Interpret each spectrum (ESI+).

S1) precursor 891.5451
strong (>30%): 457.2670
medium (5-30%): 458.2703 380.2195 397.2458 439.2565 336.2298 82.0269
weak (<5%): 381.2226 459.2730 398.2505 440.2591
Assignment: No confident match or formula. RT 4.3 min.

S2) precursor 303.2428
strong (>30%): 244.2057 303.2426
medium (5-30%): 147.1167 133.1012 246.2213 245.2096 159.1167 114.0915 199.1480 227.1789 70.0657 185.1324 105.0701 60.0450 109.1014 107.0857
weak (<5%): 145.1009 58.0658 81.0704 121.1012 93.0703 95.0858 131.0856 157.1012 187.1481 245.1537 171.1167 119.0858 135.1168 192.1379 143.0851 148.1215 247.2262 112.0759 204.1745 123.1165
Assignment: Tentative composition C19H31N2O+. Another ion of the same compound would help confirm this. RT 4.4 min.
Fragment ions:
58.0658 C3H8N+
60.0450 C2H6NO+
70.0657 C4H8N+
81.0704 C6H9+
93.0703 C7H9+
95.0858 C7H11+
105.0701 C8H9+ loss of C11H22N2O
107.0857 C8H11+ loss of C11H20N2O
109.1014 C8H13+ loss of C11H18N2O
114.0915 C6H12NO+ loss of C13H19N
199.1480 C15H19+ loss of C4H12N2O
227.1789 C17H23+ loss of C2H8N2O
244.2057 C17H26N+ loss of C2H5NO
246.2213 C17H28N+ loss of C2H3NO
303.2426 C19H31N2O+ (precursor)

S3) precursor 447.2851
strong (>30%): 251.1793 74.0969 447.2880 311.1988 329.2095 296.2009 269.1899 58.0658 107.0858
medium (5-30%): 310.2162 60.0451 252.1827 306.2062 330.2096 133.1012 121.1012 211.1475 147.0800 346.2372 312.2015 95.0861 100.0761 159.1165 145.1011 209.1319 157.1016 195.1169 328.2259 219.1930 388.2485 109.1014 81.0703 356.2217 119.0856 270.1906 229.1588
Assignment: Composition C25H39N2O5+; not identified further. Another ion of the same compound would help confirm this. RT 4.2 min.
Fragment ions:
58.0658 C3H8N+
60.0451 C2H6NO+
74.0969 C4H12N+
81.0703 C6H9+
95.0861 C7H11+
100.0761 C5H10NO+
107.0858 C8H11+
109.1014 C8H13+
119.0856 C9H11+
147.0800 C10H11O+
195.1169 C15H15+
209.1319 C16H17+
211.1475 C16H19+
229.1588 C16H21O+
251.1793 C19H23+ loss of C6H16N2O5
269.1899 C19H25O+ loss of C6H14N2O4
296.2009 C20H26NO+ loss of C5H13NO4
306.2062 C18H28NO3+ loss of C7H11NO2
310.2162 C21H28NO+ loss of C4H11NO4
330.2096 C23H26N2+•
346.2372 C21H32NO3+ loss of C4H7NO2
356.2217 C22H30NO3+ loss of C3H9NO2
388.2485 C23H34NO4+ loss of C2H5NO
447.2880 C25H39N2O5+ (precursor)

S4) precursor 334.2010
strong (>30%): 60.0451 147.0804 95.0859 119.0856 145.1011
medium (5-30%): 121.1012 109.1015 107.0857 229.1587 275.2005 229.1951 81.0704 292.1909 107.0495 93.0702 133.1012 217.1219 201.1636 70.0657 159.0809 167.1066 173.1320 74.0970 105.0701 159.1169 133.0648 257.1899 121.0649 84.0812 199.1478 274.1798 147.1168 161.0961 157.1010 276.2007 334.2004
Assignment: Composition C19H28NO4+; not identified further. RT 4.1 min.
Fragment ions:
60.0451 C2H6NO+
70.0657 C4H8N+
74.0970 C4H12N+
81.0704 C6H9+
84.0812 C5H10N+
93.0702 C7H9+
95.0859 C7H11+
105.0701 C8H9+
107.0495 C7H7O+
107.0857 C8H11+
109.1015 C8H13+
119.0856 C9H11+
121.0649 C8H9O+
133.0648 C9H9O+
147.0804 C10H11O+ loss of C9H17NO3
159.0809 C11H11O+ loss of C8H17NO3
161.0961 C11H13O+ loss of C8H15NO3
167.1066 C10H15O2+ loss of C9H13NO2
199.1478 C15H19+ loss of C4H9NO4
201.1636 C15H21+ loss of C4H7NO4
217.1219 C14H17O2+ loss of C5H11NO2
229.1587 C16H21O+ loss of C3H7NO3
229.1951 C17H25+ loss of C2H3NO4
257.1899 C18H25O+ loss of CH3NO3
274.1798 C17H24NO2+ loss of C2H4O2
275.2005 C18H27O2+ loss of CHNO2
292.1909 C17H26NO3+ loss of C2H2O
334.2004 C19H28NO4+ (precursor)

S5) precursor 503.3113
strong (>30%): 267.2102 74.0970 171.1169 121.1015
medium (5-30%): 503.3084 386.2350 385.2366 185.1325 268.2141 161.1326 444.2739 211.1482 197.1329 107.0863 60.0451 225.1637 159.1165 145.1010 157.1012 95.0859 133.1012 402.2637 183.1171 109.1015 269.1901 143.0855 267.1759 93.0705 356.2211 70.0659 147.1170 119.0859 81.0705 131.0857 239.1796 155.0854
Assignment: Composition C28H43N2O6+; not identified further. Another ion of the same compound would help confirm this. RT 4.1 min.
Fragment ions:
60.0451 C2H6NO+
70.0659 C4H8N+
74.0970 C4H12N+
81.0705 C6H9+
93.0705 C7H9+
95.0859 C7H11+
107.0863 C8H11+
109.1015 C8H13+
119.0859 C9H11+
143.0855 C11H11+
155.0854 C12H11+
183.1171 C14H15+
197.1329 C15H17+
211.1482 C16H19+
225.1637 C17H21+
239.1796 C18H23+
267.2102 C20H27+
269.1901 C19H25O+
385.2366 C24H33O4+ loss of C4H10N2O2
386.2350 C26H30N2O+•
402.2637 C24H36NO4+ loss of C4H7NO2
444.2739 C26H38NO5+ loss of C2H5NO
503.3084 C28H43N2O6+ (precursor)

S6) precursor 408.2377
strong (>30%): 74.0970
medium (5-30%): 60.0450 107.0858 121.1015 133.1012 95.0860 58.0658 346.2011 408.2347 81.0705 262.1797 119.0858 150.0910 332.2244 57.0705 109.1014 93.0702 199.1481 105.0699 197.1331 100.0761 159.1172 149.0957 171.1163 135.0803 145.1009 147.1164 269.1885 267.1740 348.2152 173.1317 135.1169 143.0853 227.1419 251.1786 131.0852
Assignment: Tentative composition C22H34NO6+. RT 4.4 min.
Fragment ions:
57.0705 C4H9+
58.0658 C3H8N+
60.0450 C2H6NO+
74.0970 C4H12N+
81.0705 C6H9+
93.0702 C7H9+
95.0860 C7H11+
100.0761 C5H10NO+
105.0699 C8H9+
107.0858 C8H11+
109.1014 C8H13+
119.0858 C9H11+
135.0803 C9H11O+
143.0853 C11H11+
149.0957 C10H13O+
150.0910 C9H12NO+
197.1331 C15H17+
199.1481 C15H19+
262.1797 C16H24NO2+ loss of C6H10O4
267.1740 C19H23O+ loss of C3H11NO5
346.2011 C20H28NO4+ loss of C2H6O2
408.2347 C22H34NO6+ (precursor)

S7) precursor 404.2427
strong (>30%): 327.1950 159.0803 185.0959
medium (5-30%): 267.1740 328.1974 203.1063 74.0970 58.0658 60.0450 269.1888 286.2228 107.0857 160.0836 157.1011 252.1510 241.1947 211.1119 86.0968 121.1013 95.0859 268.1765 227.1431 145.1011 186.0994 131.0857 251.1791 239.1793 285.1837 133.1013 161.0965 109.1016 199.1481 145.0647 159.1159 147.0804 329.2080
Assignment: C23H34NO5+; most likely C23H30O5 as [M+NH4]+. No structure assigned. RT 4.4 min.
Fragment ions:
95.0859 C7H11+
107.0857 C8H11+
109.1016 C8H13+
145.0647 C10H9O+
147.0804 C10H11O+
159.0803 C11H11O+
161.0965 C11H13O+
185.0959 C13H13O+
199.1481 C15H19+
203.1063 C13H15O2+
211.1119 C15H15O+ loss of C8H19NO4
227.1431 C16H19O+ loss of C7H15NO4
239.1793 C18H23+ loss of C5H11NO5
241.1947 C18H25+ loss of C5H9NO5
251.1791 C19H23+ loss of C4H11NO5
267.1740 C19H23O+ loss of C4H11NO4
327.1950 C21H27O3+ loss of C2H7NO2
Possible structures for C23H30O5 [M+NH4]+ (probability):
COC(=O)C1(C)CCCC2(C)c3ccc(C(C)(C)OC(C)=O)cc3C(=O)CC12 (in silico): 13%
CC(=O)OC1CCC2C3CCC4=C(C(=O)C=CC4(C)OC(C)=O)C3CCC12C: 3%
not listed: 84%

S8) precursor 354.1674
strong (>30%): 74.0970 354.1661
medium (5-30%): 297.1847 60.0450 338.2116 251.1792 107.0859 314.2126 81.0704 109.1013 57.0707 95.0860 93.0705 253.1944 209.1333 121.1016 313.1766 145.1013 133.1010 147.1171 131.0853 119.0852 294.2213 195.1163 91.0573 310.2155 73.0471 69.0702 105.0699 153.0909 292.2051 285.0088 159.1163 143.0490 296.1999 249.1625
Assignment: Composition C19H25NNaO4+; not identified further. Another ion of the same compound would help confirm this. RT 4.3 min.
Fragment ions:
57.0707 C4H9+
60.0450 C2H6NO+
69.0702 C5H9+
74.0970 C4H12N+
81.0704 C6H9+
93.0705 C7H9+
95.0860 C7H11+
105.0699 C8H9+
107.0859 C8H11+
109.1013 C8H13+
119.0852 C9H11+
143.0490 C10H7O+
153.0909 C9H13O2+
195.1163 C15H15+ loss of C4H10NNaO4
209.1333 C16H17+ loss of C3H8NNaO4
354.1661 C19H25NNaO4+ (precursor)

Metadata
Source given for the study: environmental samples
Mass spectrometer: Q Exactive HF
Preparation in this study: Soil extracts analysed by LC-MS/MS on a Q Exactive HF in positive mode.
Sample: method: positive mode LC-MS/MS, Q Exactive HF; material: forest soil; setting: forest
Title: Tuebingen Forest Soil Meta-Metabolome
